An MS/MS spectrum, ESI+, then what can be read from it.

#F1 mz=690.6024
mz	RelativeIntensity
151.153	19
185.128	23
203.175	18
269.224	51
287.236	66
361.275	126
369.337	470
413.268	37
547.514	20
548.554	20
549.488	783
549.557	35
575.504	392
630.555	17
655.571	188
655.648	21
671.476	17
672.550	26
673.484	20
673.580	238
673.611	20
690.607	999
Lipid: DG 20:0_20:4 (C43H76O5, [M+NH4]+). Double-bond positions are not determined. Elutes at 515 s.
Peak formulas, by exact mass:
  690.607 C43H80NO5+ precursor
  673.580 C43H77O5+ (loss of NH3)
  575.504 C37H67O4+ (loss of C6H13NO)
  549.557 C37H73O2+ (loss of C6H7NO3)
  549.488 C35H65O4+ (loss of C8H15NO)
  369.337 C23H45O3+
  361.275 C23H37O3+
  287.236 C20H31O+

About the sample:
Study design: Aedes albopictus were reared under short-day (diapause-inducing) or long-day (diapause-averting) photoperiod. Eggs were snap-frozen 11 days after oviposition. The study compares metabolomic and lipidomic profiles of diapausing and non-diapausing eggs.
Method: QTOF positive mode
Run type: pooled QC
Dataset: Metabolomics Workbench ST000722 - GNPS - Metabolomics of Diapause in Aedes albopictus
Tags: Metabolomics Workbench, ST000722, MS analysis
MassIVE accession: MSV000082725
